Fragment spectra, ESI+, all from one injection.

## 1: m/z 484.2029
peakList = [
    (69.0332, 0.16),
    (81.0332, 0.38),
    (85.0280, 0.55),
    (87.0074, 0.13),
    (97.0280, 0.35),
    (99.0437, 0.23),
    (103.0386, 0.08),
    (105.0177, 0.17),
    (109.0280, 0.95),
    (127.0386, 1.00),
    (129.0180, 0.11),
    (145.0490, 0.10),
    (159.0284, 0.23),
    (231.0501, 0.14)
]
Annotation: C19H34NO13+; most likely C19H30O13 as [M+NH4]+. No structure assigned. Confidence 0.99. Observed at 4.7 min.
Fragment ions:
  m/z 69.0332 C4H5O+
  m/z 81.0332 C5H5O+
  m/z 85.0280 C4H5O2+
  m/z 87.0074 C3H3O3+
  m/z 97.0280 C5H5O2+
  m/z 99.0437 C5H7O2+
  m/z 103.0386 C4H7O3+
  m/z 105.0177 C3H5O4+
  m/z 109.0280 C6H5O2+
  m/z 127.0386 C6H7O3+
  m/z 129.0180 C5H5O4+
  m/z 145.0490 C6H9O4+
  m/z 159.0284 C6H7O5+
  m/z 231.0501 C9H11O7+

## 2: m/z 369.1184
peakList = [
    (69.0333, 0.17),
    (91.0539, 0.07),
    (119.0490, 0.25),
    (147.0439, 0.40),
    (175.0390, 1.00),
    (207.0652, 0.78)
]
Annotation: Composition C17H21O9+; not identified further. Confidence 1.00. Observed at 5.1 min.
Fragment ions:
  m/z 69.0333 C4H5O+
  m/z 91.0539 C7H7+
  m/z 119.0490 C8H7O+
  m/z 147.0439 C9H7O2+
  m/z 175.0390 C10H7O3+
  m/z 207.0652 C11H11O4+
Chance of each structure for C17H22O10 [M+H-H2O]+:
  0.06 COc1cc(C=CC(=O)OC2C(O)C(O)OC(CO)C2O)cc(OC)c1O
  0.05 Sinapoylhexoside, COc1cc(C=CC(=O)OC2OC(CO)C(O)C(O)C2O)cc(OC)c1O
  0.04 COc1cc(C=CC(=O)OCC2OC(O)C(O)C(O)C2O)cc(OC)c1O
  0.85 none of these

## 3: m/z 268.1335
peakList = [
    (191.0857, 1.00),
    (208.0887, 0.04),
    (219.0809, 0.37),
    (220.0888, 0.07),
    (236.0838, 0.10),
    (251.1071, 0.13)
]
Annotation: Composition C17H18NO2+; not identified further. Class: Aporphines. Confidence 0.99. Observed at 4.8 min.
Fragment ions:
  m/z 191.0857 C15H11+ (loss of C2H7NO2)

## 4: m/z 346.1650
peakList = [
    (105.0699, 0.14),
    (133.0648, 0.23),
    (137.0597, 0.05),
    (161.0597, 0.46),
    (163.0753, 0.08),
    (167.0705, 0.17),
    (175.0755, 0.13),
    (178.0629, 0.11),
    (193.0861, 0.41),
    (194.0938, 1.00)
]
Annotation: Composition C19H24NO5+; not identified further. Confidence 0.98. Observed at 5.1 min.
Fragment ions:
  m/z 105.0699 C8H9+
  m/z 133.0648 C9H9O+
  m/z 137.0597 C8H9O2+
  m/z 161.0597 C10H9O2+
  m/z 163.0753 C10H11O2+
  m/z 167.0705 C9H11O3+
  m/z 175.0755 C11H11O2+
  m/z 178.0629 C10H10O3+•
  m/z 193.0861 C11H13O3+
  m/z 194.0938 C11H14O3+•

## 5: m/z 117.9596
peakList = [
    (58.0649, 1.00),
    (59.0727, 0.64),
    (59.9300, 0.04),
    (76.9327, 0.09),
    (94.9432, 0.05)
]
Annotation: Unassigned. Observed at 4.7 min.

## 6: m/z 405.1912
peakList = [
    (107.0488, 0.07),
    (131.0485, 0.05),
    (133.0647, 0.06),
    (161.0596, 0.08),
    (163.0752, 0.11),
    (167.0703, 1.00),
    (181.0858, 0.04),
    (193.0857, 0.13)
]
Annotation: Composition C22H29O7+; not identified further. Confidence 1.00. Observed at 4.4 min.
Fragment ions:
  m/z 107.0488 C7H7O+
  m/z 131.0485 C9H7O+
  m/z 133.0647 C9H9O+
  m/z 161.0596 C10H9O2+
  m/z 163.0752 C10H11O2+
  m/z 167.0703 C9H11O3+
  m/z 181.0858 C10H13O3+
  m/z 193.0857 C11H13O3+

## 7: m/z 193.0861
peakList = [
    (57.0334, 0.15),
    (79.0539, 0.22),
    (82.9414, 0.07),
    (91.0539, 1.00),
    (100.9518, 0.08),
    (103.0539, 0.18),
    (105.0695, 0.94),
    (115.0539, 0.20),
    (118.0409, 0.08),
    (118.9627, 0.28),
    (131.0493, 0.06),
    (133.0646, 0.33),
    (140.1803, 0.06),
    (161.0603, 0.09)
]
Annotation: Composition C11H13O3+; not identified further. Confidence 1.00. Observed at 4.6 min.
Fragment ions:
  m/z 57.0334 C3H5O+
  m/z 79.0539 C6H7+
  m/z 91.0539 C7H7+
  m/z 103.0539 C8H7+ (loss of C3H6O3)
  m/z 105.0695 C8H9+ (loss of C3H4O3)
  m/z 115.0539 C9H7+ (loss of C2H6O3)
  m/z 131.0493 C9H7O+ (loss of C2H6O2)
  m/z 133.0646 C9H9O+ (loss of C2H4O2)

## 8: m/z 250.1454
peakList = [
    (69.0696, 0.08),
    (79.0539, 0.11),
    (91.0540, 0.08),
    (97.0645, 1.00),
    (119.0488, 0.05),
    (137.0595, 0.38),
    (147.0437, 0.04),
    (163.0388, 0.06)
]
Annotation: Composition C14H20NO3+; not identified further. Confidence 1.00. Observed at 4.4 min.
Fragment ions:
  m/z 69.0696 C5H9+
  m/z 79.0539 C6H7+
  m/z 91.0540 C7H7+
  m/z 97.0645 C6H9O+
  m/z 119.0488 C8H7O+
  m/z 137.0595 C8H9O2+
  m/z 147.0437 C9H7O2+
  m/z 163.0388 C9H7O3+ (loss of C5H13N)

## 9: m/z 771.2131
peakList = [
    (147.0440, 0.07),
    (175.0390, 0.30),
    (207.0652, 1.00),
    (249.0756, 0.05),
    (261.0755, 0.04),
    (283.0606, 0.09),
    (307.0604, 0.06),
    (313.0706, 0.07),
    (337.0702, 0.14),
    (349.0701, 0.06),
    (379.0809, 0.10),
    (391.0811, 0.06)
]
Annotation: Composition C37H39O18+; not identified further. Confidence 0.99. Observed at 4.8 min.
Fragment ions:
  m/z 147.0440 C9H7O2+
  m/z 175.0390 C10H7O3+
  m/z 207.0652 C11H11O4+
  m/z 249.0756 C13H13O5+
  m/z 261.0755 C14H13O5+
  m/z 307.0604 C18H11O5+
  m/z 313.0706 C17H13O6+
  m/z 337.0702 C19H13O6+
  m/z 349.0701 C20H13O6+
  m/z 379.0809 C21H15O7+
  m/z 391.0811 C22H15O7+

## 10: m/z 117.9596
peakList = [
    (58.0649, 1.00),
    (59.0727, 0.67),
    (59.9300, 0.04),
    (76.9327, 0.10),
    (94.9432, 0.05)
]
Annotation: Not annotated. Observed at 5.1 min.

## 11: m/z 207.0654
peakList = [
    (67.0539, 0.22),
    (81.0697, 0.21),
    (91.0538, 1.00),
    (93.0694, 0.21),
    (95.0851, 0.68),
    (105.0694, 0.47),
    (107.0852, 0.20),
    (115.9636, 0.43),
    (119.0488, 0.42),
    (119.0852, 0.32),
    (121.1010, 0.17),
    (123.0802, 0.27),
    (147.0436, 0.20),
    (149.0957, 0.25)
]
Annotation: Composition C11H11O4+; not identified further. Confidence 1.00. Observed at 4.5 min.
Fragment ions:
  m/z 67.0539 C5H7+
  m/z 91.0538 C7H7+
  m/z 93.0694 C7H9+
  m/z 105.0694 C8H9+
  m/z 107.0852 C8H11+ (loss of C3O4)
  m/z 119.0488 C8H7O+ (loss of C3H4O3)
  m/z 119.0852 C9H11+ (loss of C2O4)
  m/z 123.0802 C8H11O+ (loss of C3O3)
  m/z 147.0436 C9H7O2+ (loss of C2H4O2)

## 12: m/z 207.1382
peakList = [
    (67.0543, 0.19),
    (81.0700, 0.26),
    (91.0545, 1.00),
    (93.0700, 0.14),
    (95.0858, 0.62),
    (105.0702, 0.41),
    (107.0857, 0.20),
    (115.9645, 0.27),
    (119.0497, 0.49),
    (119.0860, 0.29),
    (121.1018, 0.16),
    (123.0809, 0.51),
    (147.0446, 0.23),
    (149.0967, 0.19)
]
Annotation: Composition C13H19O2+; not identified further. Confidence 1.00. Observed at 4.5 min.
Fragment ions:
  m/z 67.0543 C5H7+
  m/z 81.0700 C6H9+
  m/z 91.0545 C7H7+
  m/z 93.0700 C7H9+
  m/z 95.0858 C7H11+
  m/z 105.0702 C8H9+
  m/z 107.0857 C8H11+
  m/z 119.0497 C8H7O+ (loss of C5H12O)
  m/z 119.0860 C9H11+ (loss of C4H8O2)
  m/z 121.1018 C9H13+ (loss of C4H6O2)
  m/z 123.0809 C8H11O+ (loss of C5H8O)

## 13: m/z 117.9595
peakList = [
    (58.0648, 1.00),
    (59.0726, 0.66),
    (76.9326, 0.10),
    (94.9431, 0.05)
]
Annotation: Unassigned. Observed at 4.5 min.

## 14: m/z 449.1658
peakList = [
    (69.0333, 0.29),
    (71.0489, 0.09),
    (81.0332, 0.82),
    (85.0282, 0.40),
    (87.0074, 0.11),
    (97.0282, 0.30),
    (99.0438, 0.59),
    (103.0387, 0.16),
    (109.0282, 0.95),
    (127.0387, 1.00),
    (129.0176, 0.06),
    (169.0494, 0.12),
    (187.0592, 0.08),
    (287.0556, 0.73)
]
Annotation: Ion formula probably C19H29O12+. Confidence 0.74. Observed at 4.7 min.
Fragment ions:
  m/z 69.0333 C4H5O+
  m/z 71.0489 C4H7O+
  m/z 81.0332 C5H5O+
  m/z 85.0282 C4H5O2+
  m/z 87.0074 C3H3O3+
  m/z 97.0282 C5H5O2+
  m/z 99.0438 C5H7O2+
  m/z 103.0387 C4H7O3+
  m/z 109.0282 C6H5O2+
  m/z 127.0387 C6H7O3+
  m/z 129.0176 C5H5O4+
  m/z 169.0494 C8H9O4+
  m/z 187.0592 C8H11O5+

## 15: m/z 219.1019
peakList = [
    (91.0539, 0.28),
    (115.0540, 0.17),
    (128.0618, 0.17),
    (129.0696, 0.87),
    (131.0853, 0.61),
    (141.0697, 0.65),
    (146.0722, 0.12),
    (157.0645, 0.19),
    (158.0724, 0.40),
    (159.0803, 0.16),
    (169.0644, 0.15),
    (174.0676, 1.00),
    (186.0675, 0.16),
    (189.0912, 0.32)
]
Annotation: Composition C13H15O3+; not identified further. Confidence 1.00. Observed at 4.5 min.
Fragment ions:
  m/z 91.0539 C7H7+
  m/z 115.0540 C9H7+
  m/z 128.0618 C10H8+•
  m/z 129.0696 C10H9+ (loss of C3H6O3)
  m/z 131.0853 C10H11+ (loss of C3H4O3)
  m/z 141.0697 C11H9+ (loss of C2H6O3)
  m/z 146.0722 C10H10O+•
  m/z 157.0645 C11H9O+ (loss of C2H6O2)
  m/z 158.0724 C11H10O+•
  m/z 159.0803 C11H11O+ (loss of C2H4O2)
  m/z 169.0644 C12H9O+ (loss of CH6O2)
  m/z 174.0676 C11H10O2+•
  m/z 186.0675 C12H10O2+•
  m/z 189.0912 C12H13O2+ (loss of CH2O)

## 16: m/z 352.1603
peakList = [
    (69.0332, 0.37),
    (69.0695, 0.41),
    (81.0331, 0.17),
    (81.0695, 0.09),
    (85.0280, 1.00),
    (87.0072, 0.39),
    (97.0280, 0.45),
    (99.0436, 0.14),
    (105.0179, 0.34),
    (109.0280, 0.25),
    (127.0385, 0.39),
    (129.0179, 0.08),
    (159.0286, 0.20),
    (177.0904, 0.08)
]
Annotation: C14H26NO9+; most likely C14H22O9 as [M+NH4]+. No structure assigned. Confidence 0.96. Observed at 4.4 min.
Fragment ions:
  m/z 69.0332 C4H5O+
  m/z 69.0695 C5H9+
  m/z 81.0331 C5H5O+
  m/z 81.0695 C6H9+
  m/z 85.0280 C4H5O2+
  m/z 87.0072 C3H3O3+
  m/z 97.0280 C5H5O2+
  m/z 99.0436 C5H7O2+
  m/z 105.0179 C3H5O4+
  m/z 109.0280 C6H5O2+
  m/z 127.0385 C6H7O3+
  m/z 129.0179 C5H5O4+
  m/z 159.0286 C6H7O5+
  m/z 177.0904 C11H13O2+
Chance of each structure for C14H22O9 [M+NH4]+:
  0.10 CC(C)=CCOC1OC(COC(=O)CC(=O)O)C(O)C(O)C1O (in silico)
  0.04 C=CC(C)(C)OC1OC(COC(=O)CC(=O)O)C(O)C(O)C1O (in silico)
  0.86 none of these

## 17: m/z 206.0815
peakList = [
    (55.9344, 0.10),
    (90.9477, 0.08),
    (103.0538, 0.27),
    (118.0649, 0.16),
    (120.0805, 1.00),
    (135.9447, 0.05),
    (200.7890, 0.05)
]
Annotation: Composition C11H12NO3+; not identified further. Confidence 1.00. Observed at 4.5 min.
Fragment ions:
  m/z 103.0538 C8H7+
  m/z 118.0649 C8H8N+ (loss of C3H4O3)
  m/z 120.0805 C8H10N+ (loss of C3H2O3)
Chance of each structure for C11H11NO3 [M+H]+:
  0.12 3-(2,3-dihydroindol-1-yl)-3-oxopropanoic acid, O=C(O)CC(=O)N1CCc2ccccc21
  0.03 O=C(O)CC(=O)NC=Cc1ccccc1 (in silico)
  0.85 none of these

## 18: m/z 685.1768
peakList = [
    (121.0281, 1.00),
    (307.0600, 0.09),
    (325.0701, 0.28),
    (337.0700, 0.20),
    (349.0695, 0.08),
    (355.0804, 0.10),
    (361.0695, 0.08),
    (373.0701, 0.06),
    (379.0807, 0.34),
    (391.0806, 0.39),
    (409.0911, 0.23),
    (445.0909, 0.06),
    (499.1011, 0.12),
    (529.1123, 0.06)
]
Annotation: C33H33O16+; most likely C33H32O16 as [M+H]+. No structure assigned. Class: Flavonoids. Confidence 0.99. Observed at 4.5 min.
Fragment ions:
  m/z 121.0281 C7H5O2+
  m/z 307.0600 C18H11O5+
  m/z 325.0701 C18H13O6+
  m/z 337.0700 C19H13O6+
  m/z 349.0695 C20H13O6+
  m/z 355.0804 C19H15O7+
  m/z 361.0695 C21H13O6+
  m/z 373.0701 C22H13O6+
  m/z 379.0807 C21H15O7+
  m/z 391.0806 C22H15O7+
  m/z 409.0911 C22H17O8+
  m/z 445.0909 C25H17O8+
Chance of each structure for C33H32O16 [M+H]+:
  0.08 O=C(OC1C(c2c(O)c(C3OCC(O)C(O)C3O)c(O)c3c(=O)cc(-c4ccc(O)cc4)oc23)OC(CO)C(O)C1O)c1ccc(O)cc1 (in silico)
  0.04 O=C(OC1C(c2c(O)c(C3OCC(O)C(O)C3O)c3oc(-c4ccc(O)cc4)cc(=O)c3c2O)OC(CO)C(O)C1O)c1ccc(O)cc1 (in silico)
  0.88 none of these

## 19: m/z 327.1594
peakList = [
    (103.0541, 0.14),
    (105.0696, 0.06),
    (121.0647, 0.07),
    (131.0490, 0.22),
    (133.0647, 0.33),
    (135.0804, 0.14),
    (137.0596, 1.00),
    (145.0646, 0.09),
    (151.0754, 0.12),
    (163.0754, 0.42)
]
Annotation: Composition C20H23O4+; not identified further. Confidence 1.00. Observed at 5.0 min.
Fragment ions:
  m/z 103.0541 C8H7+
  m/z 105.0696 C8H9+
  m/z 121.0647 C8H9O+
  m/z 131.0490 C9H7O+
  m/z 133.0647 C9H9O+
  m/z 135.0804 C9H11O+
  m/z 137.0596 C8H9O2+
  m/z 145.0646 C10H9O+
  m/z 151.0754 C9H11O2+
  m/z 163.0754 C10H11O2+
Chance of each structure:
  0.30 Secoisolariciresinol, COc1cc(CC(CO)C(CO)Cc2ccc(O)c(OC)c2)ccc1O as [M+H-2H2O]+
  0.03 COc1ccc2c(c1)CC(C1COc3ccc(OC)cc3C1)CO2 as [M+H]+
  0.67 none of these

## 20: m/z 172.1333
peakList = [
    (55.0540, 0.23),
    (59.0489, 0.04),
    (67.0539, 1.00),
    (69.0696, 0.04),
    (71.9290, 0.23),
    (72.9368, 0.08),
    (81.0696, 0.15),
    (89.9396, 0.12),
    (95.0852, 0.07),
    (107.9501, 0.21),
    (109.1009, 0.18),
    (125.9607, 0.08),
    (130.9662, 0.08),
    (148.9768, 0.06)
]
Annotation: Composition C9H18NO2+; not identified further. Confidence 0.99. Observed at 4.5 min.
Fragment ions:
  m/z 55.0540 C4H7+
  m/z 59.0489 C3H7O+
  m/z 67.0539 C5H7+
  m/z 69.0696 C5H9+
  m/z 81.0696 C6H9+ (loss of C3H9NO2)
  m/z 95.0852 C7H11+ (loss of C2H7NO2)
  m/z 109.1009 C8H13+ (loss of CH5NO2)

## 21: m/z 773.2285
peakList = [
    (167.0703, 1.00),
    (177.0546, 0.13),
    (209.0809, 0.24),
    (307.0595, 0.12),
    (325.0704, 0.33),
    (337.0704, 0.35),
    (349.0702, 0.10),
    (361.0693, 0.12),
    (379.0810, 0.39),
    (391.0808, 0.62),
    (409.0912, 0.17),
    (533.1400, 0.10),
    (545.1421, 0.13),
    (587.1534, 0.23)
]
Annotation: C37H41O18+; most likely C37H40O18 as [M+H]+. No structure assigned. Class: Flavonoids. Confidence 0.99. Observed at 5.1 min.
Fragment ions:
  m/z 167.0703 C9H11O3+
  m/z 177.0546 C10H9O3+
  m/z 209.0809 C11H13O4+
  m/z 307.0595 C18H11O5+
  m/z 325.0704 C18H13O6+
  m/z 337.0704 C19H13O6+
  m/z 349.0702 C20H13O6+
  m/z 361.0693 C21H13O6+
  m/z 379.0810 C21H15O7+
  m/z 391.0808 C22H15O7+
  m/z 409.0912 C22H17O8+
  m/z 545.1421 C30H25O10+
Chance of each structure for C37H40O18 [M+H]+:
  0.10 COc1cc(CCC(=O)OC2C(c3c(O)c(C4OC(CO)C(O)C(O)C4O)c(O)c4c(=O)cc(-c5ccc(O)cc5)oc34)OCC(O)C2O)cc(OC)c1O (in silico)
  0.03 COc1cc(CCC(=O)OC2C(c3c(O)c(C4OC(CO)C(O)C(O)C4O)c4oc(-c5ccc(O)cc5)cc(=O)c4c3O)OCC(O)C2O)cc(OC)c1O (in silico)
  0.87 none of these

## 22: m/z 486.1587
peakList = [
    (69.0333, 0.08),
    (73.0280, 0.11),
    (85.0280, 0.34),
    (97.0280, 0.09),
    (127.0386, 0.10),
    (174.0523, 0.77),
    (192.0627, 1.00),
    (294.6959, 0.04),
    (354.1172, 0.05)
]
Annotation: Composition C21H28NO12+; not identified further. Confidence 0.93. Observed at 4.5 min.
Fragment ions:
  m/z 69.0333 C4H5O+
  m/z 73.0280 C3H5O2+
  m/z 85.0280 C4H5O2+
  m/z 97.0280 C5H5O2+
  m/z 127.0386 C6H7O3+
  m/z 354.1172 C16H20NO8+

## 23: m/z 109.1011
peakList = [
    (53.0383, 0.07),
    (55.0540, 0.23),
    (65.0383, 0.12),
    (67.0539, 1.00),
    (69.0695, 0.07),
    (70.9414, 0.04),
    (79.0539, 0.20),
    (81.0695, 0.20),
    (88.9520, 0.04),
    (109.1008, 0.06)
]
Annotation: Composition C8H13+; not identified further. Confidence 1.00. May be an in-source fragment of scan 20. Observed at 4.5 min.
Fragment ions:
  m/z 53.0383 C4H5+ (loss of C4H8)
  m/z 55.0540 C4H7+ (loss of C4H6)
  m/z 65.0383 C5H5+ (loss of C3H8)
  m/z 67.0539 C5H7+ (loss of C3H6)
  m/z 69.0695 C5H9+ (loss of C3H4)
  m/z 79.0539 C6H7+ (loss of C2H6)
  m/z 81.0695 C6H9+ (loss of C2H4)
  m/z 109.1008 precursor

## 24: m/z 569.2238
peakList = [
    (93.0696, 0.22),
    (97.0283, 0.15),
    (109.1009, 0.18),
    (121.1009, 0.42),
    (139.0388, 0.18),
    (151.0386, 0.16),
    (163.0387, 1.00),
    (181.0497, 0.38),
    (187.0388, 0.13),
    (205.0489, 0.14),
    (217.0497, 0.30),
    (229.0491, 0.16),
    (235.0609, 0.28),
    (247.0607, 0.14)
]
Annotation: Composition C27H37O13+; not identified further. Confidence 0.99. Observed at 4.9 min.
Fragment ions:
  m/z 93.0696 C7H9+
  m/z 97.0283 C5H5O2+
  m/z 109.1009 C8H13+
  m/z 121.1009 C9H13+
  m/z 139.0388 C7H7O3+
  m/z 151.0386 C8H7O3+
  m/z 163.0387 C9H7O3+
  m/z 181.0497 C9H9O4+
  m/z 187.0388 C11H7O3+
  m/z 205.0489 C11H9O4+
  m/z 217.0497 C12H9O4+
  m/z 229.0491 C13H9O4+

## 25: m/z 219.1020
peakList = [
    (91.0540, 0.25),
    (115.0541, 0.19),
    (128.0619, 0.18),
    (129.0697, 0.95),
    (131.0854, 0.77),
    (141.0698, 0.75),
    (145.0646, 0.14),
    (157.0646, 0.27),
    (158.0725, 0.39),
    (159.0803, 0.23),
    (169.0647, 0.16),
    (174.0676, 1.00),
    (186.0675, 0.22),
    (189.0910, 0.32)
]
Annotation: Composition C13H15O3+; not identified further. Confidence 1.00. Observed at 5.0 min.
Fragment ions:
  m/z 91.0540 C7H7+
  m/z 115.0541 C9H7+
  m/z 128.0619 C10H8+•
  m/z 129.0697 C10H9+ (loss of C3H6O3)
  m/z 131.0854 C10H11+ (loss of C3H4O3)
  m/z 141.0698 C11H9+ (loss of C2H6O3)
  m/z 145.0646 C10H9O+ (loss of C3H6O2)
  m/z 157.0646 C11H9O+ (loss of C2H6O2)
  m/z 158.0725 C11H10O+•
  m/z 159.0803 C11H11O+ (loss of C2H4O2)
  m/z 169.0647 C12H9O+ (loss of CH6O2)
  m/z 174.0676 C11H10O2+•
  m/z 186.0675 C12H10O2+•
  m/z 189.0910 C12H13O2+ (loss of CH2O)

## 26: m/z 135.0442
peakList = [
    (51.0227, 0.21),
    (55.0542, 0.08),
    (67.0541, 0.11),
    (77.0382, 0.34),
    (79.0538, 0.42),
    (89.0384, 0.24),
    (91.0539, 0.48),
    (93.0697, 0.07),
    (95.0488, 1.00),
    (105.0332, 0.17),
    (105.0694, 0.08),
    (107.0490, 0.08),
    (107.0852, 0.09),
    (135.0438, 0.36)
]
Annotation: Composition C8H7O2+; not identified further. Confidence 1.00. Observed at 4.9 min.
Fragment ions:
  m/z 51.0227 C4H3+ (loss of C4H4O2)
  m/z 77.0382 C6H5+ (loss of C2H2O2)
  m/z 79.0538 C6H7+ (loss of C2O2)
  m/z 89.0384 C7H5+ (loss of CH2O2)
  m/z 91.0539 C7H7+ (loss of CO2)
  m/z 105.0332 C7H5O+ (loss of CH2O)
  m/z 107.0490 C7H7O+ (loss of CO)
  m/z 135.0438 precursor

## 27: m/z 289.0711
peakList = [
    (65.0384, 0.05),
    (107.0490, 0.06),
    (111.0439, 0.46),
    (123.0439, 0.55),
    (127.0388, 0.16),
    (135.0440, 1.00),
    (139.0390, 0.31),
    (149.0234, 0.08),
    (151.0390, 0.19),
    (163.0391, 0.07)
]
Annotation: C15H13O6+; most likely C15H12O6 as [M+H]+. No structure assigned. Confidence 0.96. Observed at 4.6 min.
Fragment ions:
  m/z 65.0384 C5H5+
  m/z 107.0490 C7H7O+
  m/z 111.0439 C6H7O2+
  m/z 123.0439 C7H7O2+
  m/z 127.0388 C6H7O3+
  m/z 135.0440 C8H7O2+
  m/z 139.0390 C7H7O3+
  m/z 149.0234 C8H5O3+
  m/z 151.0390 C8H7O3+
  m/z 163.0391 C9H7O3+
Chance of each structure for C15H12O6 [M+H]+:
  0.11 2-(3,4-dihydroxyphenyl)-2H-chromene-3,5,7-triol, OC1=Cc2c(O)cc(O)cc2OC1c1ccc(O)c(O)c1
  0.03 O=C1Oc2cc(O)cc(O)c2CC1c1ccc(O)cc1O
  0.03 2-(2,6-dihydroxyphenyl)-5,7-dihydroxy-4H-chromen-3-one, O=C1Cc2c(O)cc(O)cc2OC1c1c(O)cccc1O
  0.83 none of these

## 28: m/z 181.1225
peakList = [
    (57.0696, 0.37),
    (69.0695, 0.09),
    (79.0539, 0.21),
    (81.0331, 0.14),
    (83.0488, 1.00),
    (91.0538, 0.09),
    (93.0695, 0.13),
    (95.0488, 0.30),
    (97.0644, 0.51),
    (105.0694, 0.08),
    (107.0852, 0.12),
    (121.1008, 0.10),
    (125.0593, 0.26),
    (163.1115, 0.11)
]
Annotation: C11H17O2+; most likely C11H16O2 as [M+H]+. No structure assigned. Confidence 0.95. Observed at 4.6 min.
Fragment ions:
  m/z 57.0696 C4H9+
  m/z 69.0695 C5H9+
  m/z 79.0539 C6H7+
  m/z 81.0331 C5H5O+
  m/z 83.0488 C5H7O+ (loss of C6H10O)
  m/z 91.0538 C7H7+ (loss of C4H10O2)
  m/z 93.0695 C7H9+ (loss of C4H8O2)
  m/z 95.0488 C6H7O+ (loss of C5H10O)
  m/z 97.0644 C6H9O+ (loss of C5H8O)
  m/z 105.0694 C8H9+ (loss of C3H8O2)
  m/z 107.0852 C8H11+ (loss of C3H6O2)
  m/z 121.1008 C9H13+ (loss of C2H4O2)
  m/z 125.0593 C7H9O2+ (loss of C4H8)
  m/z 163.1115 C11H15O+ (loss of H2O)

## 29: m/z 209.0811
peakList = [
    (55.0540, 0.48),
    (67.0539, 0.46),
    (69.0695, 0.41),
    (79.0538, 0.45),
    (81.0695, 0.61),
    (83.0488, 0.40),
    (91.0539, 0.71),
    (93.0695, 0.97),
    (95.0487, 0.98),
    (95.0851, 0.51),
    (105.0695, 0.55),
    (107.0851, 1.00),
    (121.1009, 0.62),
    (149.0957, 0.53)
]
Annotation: Composition C11H13O4+; not identified further. Confidence 1.00. Observed at 4.4 min.
Fragment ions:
  m/z 55.0540 C4H7+
  m/z 67.0539 C5H7+
  m/z 69.0695 C5H9+
  m/z 79.0538 C6H7+
  m/z 81.0695 C6H9+
  m/z 83.0488 C5H7O+
  m/z 91.0539 C7H7+
  m/z 93.0695 C7H9+
  m/z 95.0487 C6H7O+
  m/z 95.0851 C7H11+
  m/z 105.0695 C8H9+
  m/z 107.0851 C8H11+
  m/z 121.1009 C9H13+ (loss of C2O4)

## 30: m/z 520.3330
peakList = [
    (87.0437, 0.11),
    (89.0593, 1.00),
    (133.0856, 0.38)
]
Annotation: Best structure, with high confidence: undecaethylene glycol, OCCOCCOCCOCCOCCOCCOCCOCCOCCOCCOCCO (C22H46O12, [M+NH4]+). Class: Organooxygen compounds. Confidence 0.95. Observed at 4.5 min.
Fragment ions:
  m/z 87.0437 C4H7O2+
  m/z 89.0593 C4H9O2+
  m/z 133.0856 C6H13O3+
Chance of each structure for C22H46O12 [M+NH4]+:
  0.95 undecaethylene glycol, OCCOCCOCCOCCOCCOCCOCCOCCOCCOCCOCCO
  0.05 none of these

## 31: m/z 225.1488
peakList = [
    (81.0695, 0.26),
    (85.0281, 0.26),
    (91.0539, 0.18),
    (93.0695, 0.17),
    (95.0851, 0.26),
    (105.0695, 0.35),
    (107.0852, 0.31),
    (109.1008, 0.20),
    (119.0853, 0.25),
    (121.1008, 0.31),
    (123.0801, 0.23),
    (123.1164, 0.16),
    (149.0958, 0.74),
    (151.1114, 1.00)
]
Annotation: C13H21O3+; most likely C13H20O3 as [M+H]+. No structure assigned. Confidence 0.93. Observed at 4.5 min.
Fragment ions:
  m/z 81.0695 C6H9+
  m/z 85.0281 C4H5O2+
  m/z 91.0539 C7H7+
  m/z 93.0695 C7H9+
  m/z 95.0851 C7H11+
  m/z 105.0695 C8H9+
  m/z 107.0852 C8H11+
  m/z 109.1008 C8H13+
  m/z 119.0853 C9H11+
  m/z 121.1008 C9H13+
  m/z 123.0801 C8H11O+
  m/z 123.1164 C9H15+
  m/z 149.0958 C10H13O+ (loss of C3H8O2)
  m/z 151.1114 C10H15O+ (loss of C3H6O2)

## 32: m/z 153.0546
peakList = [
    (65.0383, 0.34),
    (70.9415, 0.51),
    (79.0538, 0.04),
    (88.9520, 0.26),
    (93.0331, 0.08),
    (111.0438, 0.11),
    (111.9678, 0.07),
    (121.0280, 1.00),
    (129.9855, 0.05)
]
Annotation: C8H9O3+; most likely C8H8O3 as [M+H]+. No structure assigned. Confidence 0.96. Observed at 5.1 min.
Fragment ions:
  m/z 65.0383 C5H5+ (loss of C3H4O3)
  m/z 79.0538 C6H7+ (loss of C2H2O3)
  m/z 93.0331 C6H5O+ (loss of C2H4O2)
  m/z 111.0438 C6H7O2+ (loss of C2H2O)
  m/z 121.0280 C7H5O2+ (loss of CH4O)
Chance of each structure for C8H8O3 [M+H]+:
  0.41 Methyl salicylate, COC(=O)c1ccccc1O
  0.59 none of these

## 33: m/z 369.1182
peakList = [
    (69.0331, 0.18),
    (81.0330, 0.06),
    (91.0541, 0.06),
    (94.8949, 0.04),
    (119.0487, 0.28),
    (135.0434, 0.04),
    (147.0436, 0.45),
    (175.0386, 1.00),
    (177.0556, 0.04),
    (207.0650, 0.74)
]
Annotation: Composition C17H21O9+; not identified further. Class: Cinnamic acids and derivatives. Confidence 1.00. Observed at 4.5 min.
Fragment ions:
  m/z 69.0331 C4H5O+
  m/z 81.0330 C5H5O+
  m/z 91.0541 C7H7+
  m/z 119.0487 C8H7O+
  m/z 135.0434 C8H7O2+
  m/z 147.0436 C9H7O2+
  m/z 175.0386 C10H7O3+
  m/z 207.0650 C11H11O4+

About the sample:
Organism: Piper arboreum
Study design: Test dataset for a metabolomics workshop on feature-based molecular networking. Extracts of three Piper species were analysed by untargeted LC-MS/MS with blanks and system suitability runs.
Method: Orbitrap ID-X, LC-MS/MS
Project: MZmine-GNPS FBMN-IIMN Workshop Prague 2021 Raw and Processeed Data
